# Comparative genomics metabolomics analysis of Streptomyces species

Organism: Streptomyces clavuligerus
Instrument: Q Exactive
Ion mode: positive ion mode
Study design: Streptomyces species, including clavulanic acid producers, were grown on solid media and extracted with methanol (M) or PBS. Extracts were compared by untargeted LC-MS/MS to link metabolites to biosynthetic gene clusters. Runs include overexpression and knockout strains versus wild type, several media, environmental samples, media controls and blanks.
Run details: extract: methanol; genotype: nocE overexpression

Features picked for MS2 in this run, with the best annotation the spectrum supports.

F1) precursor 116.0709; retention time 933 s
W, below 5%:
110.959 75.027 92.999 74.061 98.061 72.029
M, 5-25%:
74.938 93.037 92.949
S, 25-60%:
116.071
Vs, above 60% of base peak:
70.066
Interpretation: Composition C5H10NO2+; not identified further. Likely class: Carboxylic acids and derivatives. Possibly formed in the source.
Peak formulas, by exact mass: m/z 70.066 C4H8N+ (CH2O2 lost) | m/z 116.071 C5H10NO2+ (precursor)

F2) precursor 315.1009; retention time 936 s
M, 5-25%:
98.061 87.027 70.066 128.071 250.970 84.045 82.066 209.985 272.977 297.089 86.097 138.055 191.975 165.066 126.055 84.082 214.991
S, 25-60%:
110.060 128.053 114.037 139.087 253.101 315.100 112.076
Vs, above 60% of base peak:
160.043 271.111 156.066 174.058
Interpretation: Likely formula C13H18N2O5S ([M+H]+, ion C13H19N2O5S+).
Peak formulas, by exact mass: m/z 70.066 C4H8N+ | m/z 82.066 C5H8N+ | m/z 84.045 C4H6NO+ | m/z 84.082 C5H10N+ | m/z 86.097 C5H12N+ | m/z 87.027 C4H7S+ | m/z 98.061 C5H8NO+ | m/z 110.060 C6H8NO+ | m/z 112.076 C6H10NO+ | m/z 114.037 C5H8NS+ | m/z 126.055 C6H8NO2+ (C7H11NO3S lost) | m/z 128.053 C6H10NS+ (C7H9NO5 lost) | m/z 128.071 C6H10NO2+ (C7H9NO3S lost) | m/z 138.055 C7H8NO2+ (C6H11NO3S lost) | m/z 139.087 C7H11N2O+ (C6H8O4S lost) | m/z 156.066 C7H10NO3+ (C6H9NO2S lost) | m/z 160.043 C6H10NO2S+ (C7H9NO3 lost) | m/z 165.066 C8H9N2O2+ (C5H10O3S lost) | m/z 174.058 C7H12NO2S+ (C6H7NO3 lost) | m/z 253.101 C12H17N2O2S+ (CH2O3 lost) | m/z 271.111 C12H19N2O3S+ (CO2 lost) | m/z 315.100 C13H19N2O5S+ (precursor)

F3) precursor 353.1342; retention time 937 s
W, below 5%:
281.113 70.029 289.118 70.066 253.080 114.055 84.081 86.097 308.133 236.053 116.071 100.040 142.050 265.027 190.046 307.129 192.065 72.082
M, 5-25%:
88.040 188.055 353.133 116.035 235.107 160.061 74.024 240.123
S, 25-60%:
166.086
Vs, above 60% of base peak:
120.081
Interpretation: Likely formula C16H20N2O7 ([M+H]+, ion C16H21N2O7+).
Peak formulas, by exact mass: m/z 70.029 C3H4NO+ | m/z 74.024 C2H4NO2+ | m/z 88.040 C3H6NO2+ | m/z 116.035 C4H6NO3+ | m/z 120.081 C8H10N+ | m/z 160.061 C6H10NO4+ (C10H11NO3 lost) | m/z 166.086 C9H12NO2+ (C7H9NO5 lost) | m/z 188.055 C7H10NO5+ (C9H11NO2 lost) | m/z 235.107 C12H15N2O3+ (C4H6O4 lost) | m/z 240.123 C12H18NO4+ (C4H3NO3 lost) | m/z 281.113 C13H17N2O5+ (C3H4O2 lost) | m/z 289.118 C15H17N2O4+ (CH2O2 + H2O lost) | m/z 353.133 C16H21N2O7+ (precursor)

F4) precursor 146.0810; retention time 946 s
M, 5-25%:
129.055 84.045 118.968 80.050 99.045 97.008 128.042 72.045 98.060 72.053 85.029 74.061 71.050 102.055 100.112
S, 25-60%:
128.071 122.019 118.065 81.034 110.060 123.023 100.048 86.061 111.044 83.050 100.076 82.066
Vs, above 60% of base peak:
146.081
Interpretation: Composition C6H12NO3+; not identified further.
Peak formulas, by exact mass: m/z 71.050 C4H7O+ (C2H5NO2 lost) | m/z 72.045 C3H6NO+ (C3H6O2 lost) | m/z 74.061 C3H8NO+ (C3H4O2 lost) | m/z 80.050 C5H6N+ (CH6O3 lost) | m/z 81.034 C5H5O+ (CH7NO2 lost) | m/z 82.066 C5H8N+ (CH2O2 + H2O lost) | m/z 83.050 C5H7O+ (CH5NO2 lost) | m/z 84.045 C4H6NO+ (C2H6O2 lost) | m/z 85.029 C4H5O2+ (C2H7NO lost) | m/z 86.061 C4H8NO+ (C2H4O2 lost) | m/z 98.060 C5H8NO+ (CH4O2 lost) | m/z 99.045 C5H7O2+ (CH5NO lost) | m/z 100.076 C5H10NO+ (CH2O2 lost) | m/z 102.055 C4H8NO2+ (C2H4O lost) | m/z 110.060 C6H8NO+ (2 H2O lost) | m/z 111.044 C6H7O2+ (H2O + NH3 lost) | m/z 128.071 C6H10NO2+ (H2O lost) | m/z 129.055 C6H9O3+ (NH3 lost) | m/z 146.081 C6H12NO3+ (precursor)

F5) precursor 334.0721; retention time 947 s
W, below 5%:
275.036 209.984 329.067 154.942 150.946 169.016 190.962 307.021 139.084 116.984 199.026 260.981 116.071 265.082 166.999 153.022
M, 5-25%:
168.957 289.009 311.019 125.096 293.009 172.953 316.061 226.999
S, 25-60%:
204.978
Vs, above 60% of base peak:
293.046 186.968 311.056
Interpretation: Unassigned.

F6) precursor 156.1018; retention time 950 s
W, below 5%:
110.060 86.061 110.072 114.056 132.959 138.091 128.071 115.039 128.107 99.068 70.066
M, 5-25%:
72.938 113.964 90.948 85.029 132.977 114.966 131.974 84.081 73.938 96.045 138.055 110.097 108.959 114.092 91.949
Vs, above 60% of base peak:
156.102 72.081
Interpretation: Composition C8H14NO2+; not identified further.
Peak formulas, by exact mass: m/z 72.081 C4H10N+ (C4H4O2 lost) | m/z 84.081 C5H10N+ (C3H4O2 lost) | m/z 85.029 C4H5O2+ (C4H9N lost) | m/z 86.061 C4H8NO+ (C4H6O lost) | m/z 96.045 C5H6NO+ (C3H8O lost) | m/z 110.060 C6H8NO+ (C2H6O lost) | m/z 110.097 C7H12N+ (CH2O2 lost) | m/z 114.056 C5H8NO2+ (C3H6 lost) | m/z 114.092 C6H12NO+ (C2H2O lost) | m/z 128.071 C6H10NO2+ (C2H4 lost) | m/z 128.107 C7H14NO+ (CO lost) | m/z 138.091 C8H12NO+ (H2O lost) | m/z 156.102 C8H14NO2+ (precursor)

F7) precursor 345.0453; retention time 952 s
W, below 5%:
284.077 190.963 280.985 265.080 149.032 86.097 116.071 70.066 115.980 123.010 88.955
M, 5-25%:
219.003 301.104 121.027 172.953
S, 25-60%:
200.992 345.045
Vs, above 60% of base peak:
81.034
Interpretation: Thymidine 5'-monophosphate, C10H15N2O8P, [M+Na]+, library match (level 2). SMILES [nH]1c(=O)c(C)cn(C2CC(O)C(COP(=O)(O)O)O2)c1=O.
Peak formulas, by exact mass: m/z 81.034 C5H5O+ | m/z 121.027 C5H6NaO2+ | m/z 149.032 C5H6N2NaO2+ (C5H9O6P lost) | m/z 200.992 C5H7NaO5P+ (C5H8N2O3 lost) | m/z 265.080 C10H14N2NaO5+ (HPO3 lost) | m/z 345.045 C10H15N2NaO8P+ (precursor)
